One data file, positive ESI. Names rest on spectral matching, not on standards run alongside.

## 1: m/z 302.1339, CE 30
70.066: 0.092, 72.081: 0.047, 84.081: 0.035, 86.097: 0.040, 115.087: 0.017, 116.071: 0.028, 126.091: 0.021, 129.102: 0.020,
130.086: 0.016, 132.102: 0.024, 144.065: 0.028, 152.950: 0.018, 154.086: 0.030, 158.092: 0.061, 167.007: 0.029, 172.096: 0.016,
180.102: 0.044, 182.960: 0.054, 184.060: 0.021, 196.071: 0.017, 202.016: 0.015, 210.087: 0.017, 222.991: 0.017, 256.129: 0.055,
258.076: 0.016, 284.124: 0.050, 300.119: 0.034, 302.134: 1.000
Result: Best ion formula, uncertain: C12H20N3O6+. It comes off at 6.3 min.
Fragment ions: 302.134 C12H20N3O6+ (precursor); 284.124 C12H18N3O5+ (H2O lost); 256.129 C11H18N3O4+ (CH2O2 lost); 210.087 C9H12N3O3+ (C3H8O3 lost); 196.071 C8H10N3O3+; 184.060 C8H10NO4+; 180.102 C10H14NO2+; 172.096 C8H14NO3+; 158.092 C6H12N3O2+; 154.086 C8H12NO2+; 144.065 C6H10NO3+; 132.102 C6H14NO2+; 130.086 C6H12NO2+; 129.102 C6H13N2O+; 126.091 C7H12NO+; 116.071 C5H10NO2+; 115.087 C5H11N2O+; 86.097 C5H12N+; 84.081 C5H10N+; 72.081 C4H10N+; 70.066 C4H8N+
Chance of each structure for C12H19N3O6 [M+H]+: 0.23 Glypromate, NCC(=O)N1CCCC1C(=O)NC(CCC(=O)O)C(=O)O; 0.77 not listed

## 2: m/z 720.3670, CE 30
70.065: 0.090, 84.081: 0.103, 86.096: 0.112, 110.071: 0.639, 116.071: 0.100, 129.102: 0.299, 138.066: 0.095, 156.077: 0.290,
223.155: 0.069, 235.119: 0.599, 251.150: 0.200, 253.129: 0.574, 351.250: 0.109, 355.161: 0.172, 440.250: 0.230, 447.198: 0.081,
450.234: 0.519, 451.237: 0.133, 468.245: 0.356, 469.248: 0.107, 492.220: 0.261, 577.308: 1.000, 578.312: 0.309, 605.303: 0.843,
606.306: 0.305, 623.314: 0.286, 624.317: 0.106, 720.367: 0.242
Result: Likely formula C32H49N9O10 ([M+H]+, ion C32H50N9O10+). Class: Polypeptides. It comes off at 6.1 min.
Fragment ions: 720.367 C32H50N9O10+ (precursor); 623.314 C27H43N8O9+ (C5H7NO lost); 605.303 C27H41N8O8+; 577.308 C26H41N8O7+; 156.077 C6H10N3O2+; 138.066 C6H8N3O+; 129.102 C6H13N2O+; 116.071 C5H10NO2+; 110.071 C5H8N3+; 86.096 C5H12N+; 84.081 C5H10N+; 70.065 C4H8N+

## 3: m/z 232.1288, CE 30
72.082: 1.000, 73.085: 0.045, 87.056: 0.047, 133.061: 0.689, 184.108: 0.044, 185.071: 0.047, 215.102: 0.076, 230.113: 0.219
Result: Likely formula C9H17N3O4 ([M+H]+, ion C9H18N3O4+). Class: Carboxylic acids and derivatives. It comes off at 6.1 min.
Fragment ions: 215.102 C9H15N2O4+ (NH3 lost); 184.108 C8H14N3O2+ (CH4O2 lost); 133.061 C4H9N2O3+ (C5H9NO lost); 87.056 C3H7N2O+; 72.082 C4H10N+
Chance of each structure for C9H17N3O4 [M+H]+: 0.48 H-Val-Asn-OH, CC(C)C(N)C(=O)NC(CC(N)=O)C(=O)O; 0.52 not listed

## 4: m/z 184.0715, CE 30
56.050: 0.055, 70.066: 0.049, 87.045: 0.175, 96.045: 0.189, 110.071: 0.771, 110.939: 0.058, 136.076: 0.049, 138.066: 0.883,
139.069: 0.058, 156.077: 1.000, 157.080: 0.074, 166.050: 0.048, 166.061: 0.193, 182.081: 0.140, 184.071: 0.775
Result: Composition C7H10N3O3+; not identified further. Class: Carboxylic acids and derivatives. It comes off at 6.3 min.
Fragment ions: 184.071 C7H10N3O3+ (precursor); 166.061 C7H8N3O2+ (H2O lost); 156.077 C6H10N3O2+ (CO lost); 138.066 C6H8N3O+ (CH2O2 lost); 110.071 C5H8N3+ (C2H2O3 lost); 96.045 C5H6NO+ (C2H4N2O2 lost); 87.045 C4H7O2+ (C3H3N3O lost); 70.066 C4H8N+; 56.050 C3H6N+

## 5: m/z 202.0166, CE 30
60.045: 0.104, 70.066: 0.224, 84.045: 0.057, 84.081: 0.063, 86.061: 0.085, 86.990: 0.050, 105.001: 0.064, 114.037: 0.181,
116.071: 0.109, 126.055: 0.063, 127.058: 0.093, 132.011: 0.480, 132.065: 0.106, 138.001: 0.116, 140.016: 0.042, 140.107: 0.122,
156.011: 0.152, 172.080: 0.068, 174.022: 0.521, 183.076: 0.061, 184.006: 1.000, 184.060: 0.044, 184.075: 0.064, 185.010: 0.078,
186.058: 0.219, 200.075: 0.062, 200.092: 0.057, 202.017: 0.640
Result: Composition C7H8NO4S+; not identified further. It comes off at 6.3 min.
Fragment ions: 202.017 C7H8NO4S+ (precursor); 184.006 C7H6NO3S+ (H2O lost); 174.022 C6H8NO3S+ (CO lost); 156.011 C6H6NO2S+ (CH2O2 lost); 140.016 C6H6NOS+ (CH2O3 lost); 138.001 C6H4NOS+ (CH2O2 + H2O lost); 132.011 C4H6NO2S+ (C3H2O2 lost); 126.055 C6H8NO2+ (CO2S lost); 114.037 C5H8NS+ (C2O4 lost); 105.001 C3H5O2S+ (C4H3NO2 lost); 86.990 C3H3OS+; 86.061 C4H8NO+; 84.045 C4H6NO+; 70.066 C4H8N+

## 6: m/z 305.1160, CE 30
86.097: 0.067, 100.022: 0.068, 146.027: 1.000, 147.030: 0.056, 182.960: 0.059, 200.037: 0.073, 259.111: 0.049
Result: Likely formula C12H20N2O5S ([M+H]+, ion C12H21N2O5S+). Class: Carboxylic acids and derivatives. It comes off at 6.1 min.
Fragment ions: 259.111 C11H19N2O3S+ (CH2O2 lost); 200.037 C8H10NO3S+; 146.027 C5H8NO2S+; 100.022 C4H6NS+; 86.097 C5H12N+

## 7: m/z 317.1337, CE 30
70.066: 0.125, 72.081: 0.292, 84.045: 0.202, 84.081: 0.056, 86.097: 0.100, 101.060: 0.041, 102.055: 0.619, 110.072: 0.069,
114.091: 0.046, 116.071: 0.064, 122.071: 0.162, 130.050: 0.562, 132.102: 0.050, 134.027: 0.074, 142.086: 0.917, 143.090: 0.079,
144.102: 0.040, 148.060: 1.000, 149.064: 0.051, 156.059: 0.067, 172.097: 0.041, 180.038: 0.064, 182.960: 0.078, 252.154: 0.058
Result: Likely formula C13H20N2O7 ([M+H]+, ion C13H21N2O7+). Class: Carboxylic acids and derivatives. It comes off at 6.1 min.
Fragment ions: 172.097 C8H14NO3+; 148.060 C5H10NO4+; 144.102 C7H14NO2+; 142.086 C7H12NO2+; 132.102 C6H14NO2+; 130.050 C5H8NO3+; 116.071 C5H10NO2+; 114.091 C6H12NO+; 102.055 C4H8NO2+; 101.060 C5H9O2+; 86.097 C5H12N+; 84.081 C5H10N+; 84.045 C4H6NO+; 72.081 C4H10N+; 70.066 C4H8N+
Chance of each structure for C13H20N2O7 [M+H]+: 0.12 CC(=O)C(=O)NC(C(=O)NC(CCC(=O)O)C(=O)O)C(C)C (in silico); 0.88 not listed

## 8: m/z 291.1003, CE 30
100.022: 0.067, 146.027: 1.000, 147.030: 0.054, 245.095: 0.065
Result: Likely formula C11H18N2O5S ([M+H]+, ion C11H19N2O5S+). Class: Carboxylic acids and derivatives. It comes off at 6.3 min.
Fragment ions: 245.095 C10H17N2O3S+ (CH2O2 lost); 146.027 C5H8NO2S+; 100.022 C4H6NS+
Chance of each structure for C11H18N2O5S [M+H]+: 0.09 CC(C)C(NC(=O)C1CSCC(C(=O)O)N1)C(=O)O (in silico); 0.08 CC(C)C(NC(=O)C1(C)NC(C(=O)O)CS1)C(=O)O (in silico); 0.83 not listed

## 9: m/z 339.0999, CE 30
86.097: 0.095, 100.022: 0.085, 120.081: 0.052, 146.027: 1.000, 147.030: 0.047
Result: Likely formula C15H18N2O5S ([M+H]+, ion C15H19N2O5S+). Class: Carboxylic acids and derivatives. It comes off at 6.1 min.
Fragment ions: 146.027 C5H8NO2S+; 120.081 C8H10N+; 100.022 C4H6NS+; 86.097 C5H12N+
Chance of each structure for C15H18N2O5S [M+H]+: 0.19 CC1(C(=O)NC(Cc2ccccc2)C(=O)O)NC(C(=O)O)CS1 (in silico); 0.03 O=C(O)C(Cc1ccccc1)NC(=O)C1CSCC(C(=O)O)N1 (in silico); 0.78 not listed

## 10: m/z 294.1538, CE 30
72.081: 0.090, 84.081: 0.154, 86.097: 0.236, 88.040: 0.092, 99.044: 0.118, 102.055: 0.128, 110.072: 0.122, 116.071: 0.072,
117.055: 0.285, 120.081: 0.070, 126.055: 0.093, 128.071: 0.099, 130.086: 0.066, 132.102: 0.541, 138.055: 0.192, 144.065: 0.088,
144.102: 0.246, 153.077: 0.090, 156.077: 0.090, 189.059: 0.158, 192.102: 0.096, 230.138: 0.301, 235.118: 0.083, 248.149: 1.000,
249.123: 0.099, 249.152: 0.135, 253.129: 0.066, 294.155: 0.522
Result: Likely formula C12H23NO7 ([M+H]+, ion C12H24NO7+). Class: Carboxylic acids and derivatives. It comes off at 6.1 min.
Fragment ions: 294.155 C12H24NO7+ (precursor); 253.129 C10H21O7+ (C2H3N lost); 248.149 C11H22NO5+ (CH2O2 lost); 235.118 C10H19O6+ (C2H5NO lost); 230.138 C11H20NO4+ (CH2O2 + H2O lost); 192.102 C11H14NO2+; 153.077 C5H13O5+; 144.102 C7H14NO2+; 144.065 C6H10NO3+; 138.055 C7H8NO2+; 132.102 C6H14NO2+; 130.086 C6H12NO2+; 128.071 C6H10NO2+; 126.055 C6H8NO2+; 120.081 C8H10N+; 117.055 C5H9O3+; 116.071 C5H10NO2+; 102.055 C4H8NO2+; 99.044 C5H7O2+; 88.040 C3H6NO2+; 86.097 C5H12N+; 84.081 C5H10N+; 72.081 C4H10N+

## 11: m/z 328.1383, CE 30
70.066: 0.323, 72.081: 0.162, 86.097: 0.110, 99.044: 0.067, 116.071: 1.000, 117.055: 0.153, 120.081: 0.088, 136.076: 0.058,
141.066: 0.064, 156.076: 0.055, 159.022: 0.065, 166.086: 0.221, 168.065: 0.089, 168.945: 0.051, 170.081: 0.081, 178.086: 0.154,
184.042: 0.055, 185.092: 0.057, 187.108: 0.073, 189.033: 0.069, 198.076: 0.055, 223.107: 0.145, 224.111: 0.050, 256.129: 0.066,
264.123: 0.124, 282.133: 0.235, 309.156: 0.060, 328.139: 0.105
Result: Likely formula C15H21NO7 ([M+H]+, ion C15H22NO7+). Class: Carboxylic acids and derivatives. It comes off at 6.1 min.
Fragment ions: 328.139 C15H22NO7+ (precursor); 282.133 C14H20NO5+ (CH2O2 lost); 264.123 C14H18NO4+ (CH2O2 + H2O lost); 198.076 C9H12NO4+; 178.086 C10H12NO2+; 170.081 C8H12NO3+; 168.065 C8H10NO3+; 166.086 C9H12NO2+; 136.076 C8H10NO+; 120.081 C8H10N+; 117.055 C5H9O3+; 116.071 C5H10NO2+; 99.044 C5H7O2+; 86.097 C5H12N+; 72.081 C4H10N+; 70.066 C4H8N+

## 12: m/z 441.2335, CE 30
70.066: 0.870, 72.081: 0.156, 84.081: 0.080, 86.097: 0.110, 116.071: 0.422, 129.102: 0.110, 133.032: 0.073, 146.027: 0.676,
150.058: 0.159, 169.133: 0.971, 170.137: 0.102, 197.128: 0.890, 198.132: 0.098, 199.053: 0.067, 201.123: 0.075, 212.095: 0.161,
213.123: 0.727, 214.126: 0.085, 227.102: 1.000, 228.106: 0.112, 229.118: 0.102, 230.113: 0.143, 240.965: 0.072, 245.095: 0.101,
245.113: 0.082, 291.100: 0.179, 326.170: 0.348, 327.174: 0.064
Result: Likely formula C20H32N4O7 ([M+H]+, ion C20H33N4O7+). It comes off at 6.3 min.
Fragment ions: 326.170 C15H24N3O5+; 245.113 C10H17N2O5+; 230.113 C9H16N3O4+; 229.118 C10H17N2O4+; 227.102 C10H15N2O4+; 213.123 C10H17N2O3+; 212.095 C13H12N2O+•; 201.123 C9H17N2O3+; 197.128 C10H17N2O2+; 169.133 C9H17N2O+; 129.102 C6H13N2O+; 116.071 C5H10NO2+; 86.097 C5H12N+; 84.081 C5H10N+; 72.081 C4H10N+; 70.066 C4H8N+
Chance of each structure for C20H32N4O7 [M+H]+: 0.11 CC(C)C(NC(=O)C1CCCN1)C(=O)NC(CCC(=O)O)C(=O)N1CCCC1C(=O)O (in silico); 0.89 not listed

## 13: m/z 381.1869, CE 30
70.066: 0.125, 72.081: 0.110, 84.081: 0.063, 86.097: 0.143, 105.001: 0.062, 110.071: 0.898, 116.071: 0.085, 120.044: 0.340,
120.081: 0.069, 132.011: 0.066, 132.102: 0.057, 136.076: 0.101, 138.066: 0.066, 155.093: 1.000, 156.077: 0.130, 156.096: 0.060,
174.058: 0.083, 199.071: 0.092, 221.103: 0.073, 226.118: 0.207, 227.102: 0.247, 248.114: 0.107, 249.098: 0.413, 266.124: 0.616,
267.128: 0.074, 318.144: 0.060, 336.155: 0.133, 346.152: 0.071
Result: Likely formula C16H24N6O5 ([M+H]+, ion C16H25N6O5+). Class: Carboxylic acids and derivatives. It comes off at 6.2 min.
Fragment ions: 346.152 C16H20N5O4+ (H2O + NH3 lost); 266.124 C11H16N5O3+; 249.098 C11H13N4O3+; 248.114 C11H14N5O2+; 227.102 C10H15N2O4+; 226.118 C10H16N3O3+; 221.103 C10H13N4O2+; 199.071 C8H11N2O4+; 156.077 C6H10N3O2+; 155.093 C6H11N4O+; 138.066 C6H8N3O+; 136.076 C8H10NO+; 132.102 C6H14NO2+; 120.081 C8H10N+; 120.044 C7H6NO+; 116.071 C5H10NO2+; 110.071 C5H8N3+; 86.097 C5H12N+; 84.081 C5H10N+; 72.081 C4H10N+; 70.066 C4H8N+
Chance of each structure for C16H24N6O5 [M+H]+: 0.43 NC(=O)CCC(NC(=O)C(N)Cc1cnc[nH]1)C(=O)N1CCCC1C(=O)O; 0.57 not listed

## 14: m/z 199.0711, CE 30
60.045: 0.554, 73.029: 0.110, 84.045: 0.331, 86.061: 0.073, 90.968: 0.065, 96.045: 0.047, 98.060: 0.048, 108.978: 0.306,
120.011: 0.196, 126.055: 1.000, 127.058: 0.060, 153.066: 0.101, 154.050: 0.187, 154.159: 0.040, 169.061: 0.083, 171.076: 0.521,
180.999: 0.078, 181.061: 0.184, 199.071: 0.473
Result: Composition C8H11N2O4+; not identified further. Class: Carboxylic acids and derivatives. It comes off at 6.2 min.
Fragment ions: 199.071 C8H11N2O4+ (precursor); 181.061 C8H9N2O3+ (H2O lost); 171.076 C7H11N2O3+ (CO lost); 169.061 C7H9N2O3+ (CH2O lost); 154.050 C7H8NO3+ (CH3NO lost); 153.066 C7H9N2O2+ (CH2O2 lost); 126.055 C6H8NO2+ (C2H3NO2 lost); 98.060 C5H8NO+; 96.045 C5H6NO+; 86.061 C4H8NO+; 84.045 C4H6NO+; 73.029 C3H5O2+; 60.045 C2H6NO+

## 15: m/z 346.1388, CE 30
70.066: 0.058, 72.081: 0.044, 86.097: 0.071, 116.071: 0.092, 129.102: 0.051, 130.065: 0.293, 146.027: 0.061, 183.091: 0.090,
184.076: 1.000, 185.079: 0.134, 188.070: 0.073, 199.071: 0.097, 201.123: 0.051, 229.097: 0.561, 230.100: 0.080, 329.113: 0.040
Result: Level 4: C17H19N3O5 | [M+H]+. It comes off at 6.2 min.
Fragment ions: 329.113 C17H17N2O5+ (NH3 lost); 229.097 C13H13N2O2+; 199.071 C8H11N2O4+; 188.070 C11H10NO2+; 184.076 C12H10NO+; 183.091 C12H11N2+; 130.065 C9H8N+; 129.102 C6H13N2O+; 116.071 C5H10NO2+; 86.097 C5H12N+; 72.081 C4H10N+; 70.066 C4H8N+

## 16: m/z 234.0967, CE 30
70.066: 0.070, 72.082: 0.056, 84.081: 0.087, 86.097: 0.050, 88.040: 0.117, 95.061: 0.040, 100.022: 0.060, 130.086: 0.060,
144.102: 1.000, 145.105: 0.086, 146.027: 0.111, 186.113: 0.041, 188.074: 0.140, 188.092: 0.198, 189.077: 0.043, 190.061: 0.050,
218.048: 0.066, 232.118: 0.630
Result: Likely formula C9H15NO6 ([M+H]+, ion C9H16NO6+). Class: Carboxylic acids and derivatives. It comes off at 6.2 min.
Fragment ions: 188.092 C8H14NO4+ (CH2O2 lost); 144.102 C7H14NO2+ (C2H2O4 lost); 130.086 C6H12NO2+; 88.040 C3H6NO2+; 86.097 C5H12N+; 84.081 C5H10N+; 72.082 C4H10N+; 70.066 C4H8N+

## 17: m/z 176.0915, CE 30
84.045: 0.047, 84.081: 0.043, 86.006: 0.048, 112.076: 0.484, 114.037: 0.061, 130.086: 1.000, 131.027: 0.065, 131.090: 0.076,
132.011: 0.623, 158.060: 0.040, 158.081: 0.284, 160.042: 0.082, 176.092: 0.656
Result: Likely formula C7H13NO4 ([M+H]+, ion C7H14NO4+). Class: Carboxylic acids and derivatives. It comes off at 6.2 min.
Fragment ions: 176.092 C7H14NO4+ (precursor); 158.081 C7H12NO3+ (H2O lost); 130.086 C6H12NO2+ (CH2O2 lost); 112.076 C6H10NO+ (CH2O2 + H2O lost); 84.081 C5H10N+ (C2H4O4 lost); 84.045 C4H6NO+ (C3H8O3 lost)
Chance of each structure for C7H13NO4 [M+H]+: 0.17 2-(ethylamino)pentanedioic acid, CCNC(CCC(=O)O)C(=O)O; 0.83 not listed

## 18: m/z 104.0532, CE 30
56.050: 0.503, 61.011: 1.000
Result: Composition C4H10NS+; not identified further. May be an in-source fragment. It comes off at 6.3 min.
Fragment ions: 61.011 C2H5S+ (C2H5N lost); 56.050 C3H6N+ (CH4S lost)

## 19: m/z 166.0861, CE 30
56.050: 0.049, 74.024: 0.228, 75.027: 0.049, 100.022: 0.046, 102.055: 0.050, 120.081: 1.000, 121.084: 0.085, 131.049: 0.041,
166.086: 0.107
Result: Composition C9H12NO2+; not identified further. Class: Carboxylic acids and derivatives. It comes off at 6.2 min.
Fragment ions: 166.086 C9H12NO2+ (precursor); 131.049 C9H7O+ (H2O + NH3 lost); 120.081 C8H10N+ (CH2O2 lost); 102.055 C4H8NO2+ (C5H4 lost); 74.024 C2H4NO2+ (C7H8 lost); 56.050 C3H6N+

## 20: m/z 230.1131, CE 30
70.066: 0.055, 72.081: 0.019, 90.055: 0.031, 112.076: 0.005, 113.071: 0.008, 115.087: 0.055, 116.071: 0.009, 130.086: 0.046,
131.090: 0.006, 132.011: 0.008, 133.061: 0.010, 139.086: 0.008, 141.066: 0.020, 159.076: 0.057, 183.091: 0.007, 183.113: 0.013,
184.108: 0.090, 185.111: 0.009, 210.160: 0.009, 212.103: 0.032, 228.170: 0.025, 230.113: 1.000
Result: Composition C9H16N3O4+; not identified further. It comes off at 6.2 min.
Fragment ions: 230.113 C9H16N3O4+ (precursor); 212.103 C9H14N3O3+ (H2O lost); 184.108 C8H14N3O2+ (CH2O2 lost); 159.076 C6H11N2O3+ (C3H5NO lost); 141.066 C6H9N2O2+ (C3H7NO2 lost); 139.086 C7H11N2O+ (C2H5NO3 lost); 133.061 C4H9N2O3+ (C5H7NO lost); 130.086 C6H12NO2+; 116.071 C5H10NO2+; 115.087 C5H11N2O+; 113.071 C5H9N2O+; 112.076 C6H10NO+; 90.055 C3H8NO2+; 72.081 C4H10N+; 70.066 C4H8N+

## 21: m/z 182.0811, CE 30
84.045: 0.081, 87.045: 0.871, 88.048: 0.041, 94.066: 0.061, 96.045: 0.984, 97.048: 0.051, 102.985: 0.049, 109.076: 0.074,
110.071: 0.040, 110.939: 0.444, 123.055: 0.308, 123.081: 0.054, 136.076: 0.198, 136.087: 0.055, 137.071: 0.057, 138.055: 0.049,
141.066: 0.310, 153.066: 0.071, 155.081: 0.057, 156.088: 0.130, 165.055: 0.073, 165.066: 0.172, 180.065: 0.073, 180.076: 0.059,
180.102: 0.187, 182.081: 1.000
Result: Composition C9H12NO3+; not identified further. It comes off at 6.1 min.
Fragment ions: 182.081 C9H12NO3+ (precursor); 165.055 C9H9O3+ (NH3 lost); 138.055 C7H8NO2+ (C2H4O lost); 136.076 C8H10NO+ (CH2O2 lost); 123.081 C8H11O+ (CHNO2 lost); 96.045 C5H6NO+ (C4H6O2 lost); 94.066 C6H8N+ (C3H4O3 lost); 87.045 C4H7O2+ (C5H5NO lost); 84.045 C4H6NO+ (C5H6O2 lost)

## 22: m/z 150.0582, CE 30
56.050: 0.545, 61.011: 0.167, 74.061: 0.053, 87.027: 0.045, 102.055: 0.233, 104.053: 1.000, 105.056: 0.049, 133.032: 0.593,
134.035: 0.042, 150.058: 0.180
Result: Level 2: Methionine | C5H11NO2S | [M+H]+ | CSCCC(N)C(=O)O. Belongs to Organic acids and derivatives / Carboxylic acids and derivatives. It comes off at 6.3 min.
Fragment ions: 150.058 C5H12NO2S+ (precursor); 133.032 C5H9O2S+ (NH3 lost); 104.053 C4H10NS+ (CH2O2 lost); 102.055 C4H8NO2+ (CH4S lost); 87.027 C4H7S+ (CH5NO2 lost); 74.061 C3H8NO+ (C2H4OS lost); 61.011 C2H5S+ (C3H7NO2 lost); 56.050 C3H6N+ (C2H6O2S lost)

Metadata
Source: Mus musculus gut microbiota
MS platform: Thermo Q Exactive Orbitrap
Treatment: 13C-cellulose
Material: culture medium of fecal microbiota
Dose: 4 g/L
Method: HILIC positive mode
Time: 24 h
Run details: matrix: Media
Project: Analysis of metabolites in gut microbioal culture media and microbial cells
